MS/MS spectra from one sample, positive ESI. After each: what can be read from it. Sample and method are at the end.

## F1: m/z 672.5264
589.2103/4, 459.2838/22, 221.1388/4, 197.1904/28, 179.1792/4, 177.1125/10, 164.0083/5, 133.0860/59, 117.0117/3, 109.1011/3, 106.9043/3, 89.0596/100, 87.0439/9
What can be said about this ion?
Likely formula C34H70O11 ([M+NH4]+, ion C34H74NO11+). Class: Organooxygen compounds. tR 578 s.
Peak formulas, by exact mass: 221.1388 C10H21O5+; 197.1904 C13H25O+; 177.1125 C8H17O4+; 133.0860 C6H13O3+; 89.0596 C4H9O2+; 87.0439 C4H7O2+
Candidates for C34H70O11 [M+NH4]+, with the chance of each: CCCCCCCCCCCCCCOCCOCCOCCOCCOCCOCCOCCOCCOCCOCCO 0.28; CCCCCCCCCCCCC(C)OCCOCCOCCOCCOCCOCCOCCOCCOCCOCCO (in silico) 0.05; none of these 0.67

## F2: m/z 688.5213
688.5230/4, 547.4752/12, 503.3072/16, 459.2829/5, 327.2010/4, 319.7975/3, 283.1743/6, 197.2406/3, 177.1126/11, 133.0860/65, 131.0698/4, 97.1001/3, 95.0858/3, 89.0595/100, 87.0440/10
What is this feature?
Likely formula C34H70O12 ([M+NH4]+, ion C34H74NO12+). Class: Organooxygen compounds. tR 579 s.
Peak formulas, by exact mass: 688.5230 precursor; 503.3072 C22H47O12+ (C12H27N lost); 327.2010 C14H31O8+; 283.1743 C12H27O7+; 177.1126 C8H17O4+; 133.0860 C6H13O3+; 131.0698 C6H11O3+; 89.0595 C4H9O2+; 87.0440 C4H7O2+
Candidates for C34H70O12 [M+NH4]+, with the chance of each: CCCCCCCCCCCCOCCOCCOCCOCCOCCOCCOCCOCCOCCOCCOCCO 0.36; CCCCCCCCCCC(C)OCCOCCOCCOCCOCCOCCOCCOCCOCCOCCOCCO (in silico) 0.04; none of these 0.60

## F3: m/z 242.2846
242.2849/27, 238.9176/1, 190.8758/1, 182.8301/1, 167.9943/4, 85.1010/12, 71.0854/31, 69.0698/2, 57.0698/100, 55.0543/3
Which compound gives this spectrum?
The ion is C16H36N+. Class: Organonitrogen compounds. tR 580 s.
Peak formulas, by exact mass: 242.2849 precursor; 85.1010 C6H13+ (C10H23N lost); 71.0854 C5H11+ (C11H25N lost); 57.0698 C4H9+ (C12H27N lost)

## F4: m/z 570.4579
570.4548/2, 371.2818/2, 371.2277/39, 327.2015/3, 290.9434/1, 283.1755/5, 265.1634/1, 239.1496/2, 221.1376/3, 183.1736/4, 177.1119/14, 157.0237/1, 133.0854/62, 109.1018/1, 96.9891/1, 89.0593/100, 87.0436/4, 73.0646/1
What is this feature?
Likely formula C29H60O9 ([M+NH4]+, ion C29H64NO9+). Class: Organooxygen compounds. tR 580 s.
Peak formulas, by exact mass: 570.4548 precursor; 371.2277 C16H35O9+ (C13H29N lost); 283.1755 C12H27O7+; 183.1736 C12H23O+; 177.1119 C8H17O4+; 133.0854 C6H13O3+; 89.0593 C4H9O2+; 87.0436 C4H7O2+
Candidates for C29H60O9 [M+NH4]+, with the chance of each: CCCCCCCCCCCC(C)OCCOCCOCCOCCOCCOCCOCCOCCO 0.26; CCCCCCCCCCCCCOCCOCCOCCOCCOCCOCCOCCOCCO 0.14; CCCCCCCCCCC(CC)OCCOCCOCCOCCOCCOCCOCCOCCO (in silico) 0.04; CCCCCCC(CCCCCC)OCCOCCOCCOCCOCCOCCOCCOCCO (in silico) 0.03; none of these 0.53

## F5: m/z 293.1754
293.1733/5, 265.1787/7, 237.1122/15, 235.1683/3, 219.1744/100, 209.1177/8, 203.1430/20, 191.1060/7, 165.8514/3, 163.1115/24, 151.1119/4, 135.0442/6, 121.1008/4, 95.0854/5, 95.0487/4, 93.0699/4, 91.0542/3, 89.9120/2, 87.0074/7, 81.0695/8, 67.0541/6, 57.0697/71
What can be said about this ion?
Likely formula C17H24O4 ([M+H]+, ion C17H25O4+). tR 581 s.
Peak formulas, by exact mass: 293.1733 precursor; 265.1787 C16H25O3+ (CO lost); 237.1122 C13H17O4+ (C4H8 lost); 219.1744 C15H23O+ (C2H2O3 lost); 209.1177 C12H17O3+ (C5H8O lost); 203.1430 C14H19O+ (C3H6O3 lost); 191.1060 C12H15O2+ (C5H10O2 lost); 163.1115 C11H15O+ (C6H10O3 lost); 151.1119 C10H15O+ (C7H10O3 lost); 135.0442 C8H7O2+ (C9H18O2 lost); 121.1008 C9H13+ (C8H12O4 lost); 95.0854 C7H11+ (C10H14O4 lost); 95.0487 C6H7O+ (C11H18O3 lost); 93.0699 C7H9+; 87.0074 C3H3O3+; 81.0695 C6H9+; 67.0541 C5H7+; 57.0697 C4H9+
Candidates for C17H24O4 [M+H]+, with the chance of each: 3-(3,5-ditert-butyl-4-hydroxyphenyl)-2-oxopropanoic acid, CC(C)(C)c1cc(CC(=O)C(=O)O)cc(C(C)(C)C)c1O 0.48; none of these 0.52

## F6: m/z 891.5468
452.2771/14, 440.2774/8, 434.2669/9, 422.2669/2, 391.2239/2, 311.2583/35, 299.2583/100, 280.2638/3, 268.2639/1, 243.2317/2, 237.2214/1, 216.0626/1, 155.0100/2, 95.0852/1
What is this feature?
Unassigned. tR 584 s.

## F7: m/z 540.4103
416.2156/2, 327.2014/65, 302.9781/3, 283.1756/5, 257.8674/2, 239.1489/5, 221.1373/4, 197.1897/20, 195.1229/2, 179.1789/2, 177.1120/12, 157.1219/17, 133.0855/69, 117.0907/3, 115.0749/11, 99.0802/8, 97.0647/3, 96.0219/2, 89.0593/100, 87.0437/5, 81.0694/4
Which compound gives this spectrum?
Likely formula C27H54O9 ([M+NH4]+, ion C27H58NO9+). Class: Carboxylic acids and derivatives. tR 586 s.
Peak formulas, by exact mass: 327.2014 C14H31O8+; 283.1756 C12H27O7+; 239.1489 C10H23O6+; 197.1897 C13H25O+; 177.1120 C8H17O4+; 157.1219 C9H17O2+; 133.0855 C6H13O3+; 115.0749 C6H11O2+; 99.0802 C6H11O+; 89.0593 C4H9O2+; 87.0437 C4H7O2+
Candidates for C27H54O9 [M+NH4]+, with the chance of each: CCCCCCCCCCCCCOCCOCCOCCOCCOCCOCCOCC(=O)O 0.27; CCCCCCCCCCCCCOC(=O)COCCOCCOCCOCCOCCOCCO (in silico) 0.03; none of these 0.70

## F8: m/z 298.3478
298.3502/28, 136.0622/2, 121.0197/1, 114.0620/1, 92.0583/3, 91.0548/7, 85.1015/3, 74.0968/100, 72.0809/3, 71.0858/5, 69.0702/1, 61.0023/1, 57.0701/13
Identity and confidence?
The ion is C20H44N+. Class: Organonitrogen compounds. tR 587 s.
Peak formulas, by exact mass: 74.0968 C4H12N+; 71.0858 C5H11+; 57.0701 C4H9+

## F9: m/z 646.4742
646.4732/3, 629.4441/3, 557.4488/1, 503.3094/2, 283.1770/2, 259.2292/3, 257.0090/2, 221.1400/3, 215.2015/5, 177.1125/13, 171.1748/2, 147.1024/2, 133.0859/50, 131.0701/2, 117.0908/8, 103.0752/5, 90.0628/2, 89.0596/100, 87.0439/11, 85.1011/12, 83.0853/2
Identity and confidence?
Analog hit: Polidocanol | CCCCCCCCCCCCOCCOCCOCCOCCOCCOCCOCCOCCOCCO | [M+NH4]+ | delta +46.0055 | +CH2O2. Ion C31H68NO12+, neutral C31H64O12. Treat the relationship as a lead only. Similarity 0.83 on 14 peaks. tR 588 s.
Peak formulas, by exact mass: 646.4732 precursor; 629.4441 C31H65O12+ (NH3 lost); 177.1125 C8H17O4+; 133.0859 C6H13O3+; 131.0701 C6H11O3+; 117.0908 C6H13O2+; 103.0752 C5H11O2+; 89.0596 C4H9O2+; 87.0439 C4H7O2+; 85.1011 C6H13+; 83.0853 C6H11+

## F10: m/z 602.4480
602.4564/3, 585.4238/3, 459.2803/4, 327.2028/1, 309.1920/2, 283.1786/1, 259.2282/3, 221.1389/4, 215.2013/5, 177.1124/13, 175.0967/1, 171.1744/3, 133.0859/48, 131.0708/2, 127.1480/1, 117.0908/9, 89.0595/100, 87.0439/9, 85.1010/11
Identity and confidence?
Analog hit: Polidocanol | CCCCCCCCCCCCOCCOCCOCCOCCOCCOCCOCCOCCOCCO | [M+NH4]+ | delta +1.9793 | +O -CH2. That gives C29H60O11 ([M+NH4]+). The formula is firmer than the structure. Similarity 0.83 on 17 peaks. tR 588 s.
Peak formulas, by exact mass: 221.1389 C10H21O5+; 215.2013 C13H27O2+; 177.1124 C8H17O4+; 175.0967 C8H15O4+; 171.1744 C11H23O+; 133.0859 C6H13O3+; 131.0708 C6H11O3+; 127.1480 C9H19+; 117.0908 C6H13O2+; 89.0595 C4H9O2+; 87.0439 C4H7O2+; 85.1010 C6H13+

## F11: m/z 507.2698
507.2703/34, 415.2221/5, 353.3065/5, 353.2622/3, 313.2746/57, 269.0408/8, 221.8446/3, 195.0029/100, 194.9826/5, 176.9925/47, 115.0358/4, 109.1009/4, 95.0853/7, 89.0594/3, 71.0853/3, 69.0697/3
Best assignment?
Lipid LPG 16:0 (C22H45O9P, [M+Na]+); chains and positions are not fixed. tR 589 s.
Peak formulas, by exact mass: 507.2703 precursor; 415.2221 C19H37NaO6P+ (C3H8O3 lost); 313.2746 C19H37O3+ (C3H8NaO6P lost); 195.0029 C3H9NaO6P+; 176.9925 C3H7NaO5P+; 95.0853 C7H11+

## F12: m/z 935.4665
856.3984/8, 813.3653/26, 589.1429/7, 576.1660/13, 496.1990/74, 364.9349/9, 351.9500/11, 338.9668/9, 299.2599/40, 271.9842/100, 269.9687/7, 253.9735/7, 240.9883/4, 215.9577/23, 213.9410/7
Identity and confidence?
No annotation. tR 594 s.

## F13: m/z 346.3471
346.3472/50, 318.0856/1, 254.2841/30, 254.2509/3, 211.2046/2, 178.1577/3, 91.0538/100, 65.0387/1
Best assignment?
The ion is C24H44N+. Class: Benzene and substituted derivatives. tR 595 s.
Peak formulas, by exact mass: 346.3472 precursor; 254.2841 C17H36N+ (C7H8 lost); 91.0538 C7H7+

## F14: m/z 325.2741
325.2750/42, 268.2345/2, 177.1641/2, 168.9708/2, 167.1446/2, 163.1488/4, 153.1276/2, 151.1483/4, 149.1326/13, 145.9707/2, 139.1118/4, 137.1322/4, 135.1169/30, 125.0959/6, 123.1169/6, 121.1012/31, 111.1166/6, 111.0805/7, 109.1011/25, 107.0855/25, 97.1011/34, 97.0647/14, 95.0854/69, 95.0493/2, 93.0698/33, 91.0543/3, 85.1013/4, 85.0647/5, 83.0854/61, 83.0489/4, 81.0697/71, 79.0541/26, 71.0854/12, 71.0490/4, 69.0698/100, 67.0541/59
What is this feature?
The ion is C20H37O3+. Class: Glycerolipids. tR 598 s.
Peak formulas, by exact mass: 325.2750 precursor; 149.1326 C11H17+ (C9H20O3 lost); 135.1169 C10H15+ (C10H22O3 lost); 125.0959 C8H13O+; 123.1169 C9H15+; 121.1012 C9H13+; 111.1166 C8H15+; 111.0805 C7H11O+; 109.1011 C8H13+; 107.0855 C8H11+; 97.1011 C7H13+; 97.0647 C6H9O+; 95.0854 C7H11+; 93.0698 C7H9+; 85.0647 C5H9O+; 83.0854 C6H11+; 81.0697 C6H9+; 79.0541 C6H7+; 71.0854 C5H11+; 69.0698 C5H9+; 67.0541 C5H7+

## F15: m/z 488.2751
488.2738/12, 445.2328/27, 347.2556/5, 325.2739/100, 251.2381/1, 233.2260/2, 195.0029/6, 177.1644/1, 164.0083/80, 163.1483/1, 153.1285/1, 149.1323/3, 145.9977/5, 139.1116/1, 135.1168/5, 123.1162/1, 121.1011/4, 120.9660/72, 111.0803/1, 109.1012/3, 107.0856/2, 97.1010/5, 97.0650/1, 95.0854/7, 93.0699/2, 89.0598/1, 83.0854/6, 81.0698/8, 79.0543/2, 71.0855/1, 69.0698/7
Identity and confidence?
Likely formula C22H44NO7P ([M+Na]+, ion C22H44NNaO7P+). Class: Glycerophospholipids. tR 598 s.
Peak formulas, by exact mass: 488.2738 precursor; 445.2328 C20H39NaO7P+ (C2H5N lost); 347.2556 C20H36NaO3+ (C2H8NO4P lost); 325.2739 C20H37O3+ (C2H7NNaO4P lost); 195.0029 C3H9NaO6P+; 164.0083 C2H8NNaO4P+; 145.9977 C2H6NNaO3P+; 135.1168 C10H15+; 121.1011 C9H13+; 97.1010 C7H13+; 95.0854 C7H11+; 83.0854 C6H11+; 81.0698 C6H9+; 69.0698 C5H9+

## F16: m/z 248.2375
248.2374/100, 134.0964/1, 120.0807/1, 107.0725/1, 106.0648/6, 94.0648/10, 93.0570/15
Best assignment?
The ion is C17H30N+. Class: Pyridines and derivatives. tR 600 s.
Peak formulas, by exact mass: 248.2374 precursor; 120.0807 C8H10N+ (C9H20 lost); 106.0648 C7H8N+ (C10H22 lost); 94.0648 C6H8N+ (C11H22 lost); 93.0570 C6H7N+•

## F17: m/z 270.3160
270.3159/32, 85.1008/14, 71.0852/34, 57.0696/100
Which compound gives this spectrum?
The ion is C18H40N+. Class: Organonitrogen compounds. tR 601 s.
Peak formulas, by exact mass: 270.3159 precursor; 85.1008 C6H13+ (C12H27N lost); 71.0852 C5H11+ (C13H29N lost); 57.0696 C4H9+

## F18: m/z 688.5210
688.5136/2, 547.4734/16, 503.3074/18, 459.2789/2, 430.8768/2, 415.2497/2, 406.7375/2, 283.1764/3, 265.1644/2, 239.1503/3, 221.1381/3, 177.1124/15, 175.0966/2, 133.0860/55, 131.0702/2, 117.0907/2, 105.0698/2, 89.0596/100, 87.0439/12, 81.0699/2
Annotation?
Likely formula C34H70O12 ([M+NH4]+, ion C34H74NO12+). Class: Organooxygen compounds. tR 603 s.
Peak formulas, by exact mass: 688.5136 precursor; 503.3074 C22H47O12+ (C12H27N lost); 177.1124 C8H17O4+; 133.0860 C6H13O3+; 89.0596 C4H9O2+; 87.0439 C4H7O2+
Candidates for C34H70O12 [M+NH4]+, with the chance of each: CCCCCCCCCCCCOCCOCCOCCOCCOCCOCCOCCOCCOCCOCCOCCO 0.36; CCCCCCCCCCC(C)OCCOCCOCCOCCOCCOCCOCCOCCOCCOCCOCCO (in silico) 0.04; none of these 0.60

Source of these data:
Organism or sample type: Escherichia coli
Acquired on: Orbitrap ID-X
Extract: methanol pellet extraction
Method: Orbitrap ID-X LC-MS/MS
Medium: M20
Project: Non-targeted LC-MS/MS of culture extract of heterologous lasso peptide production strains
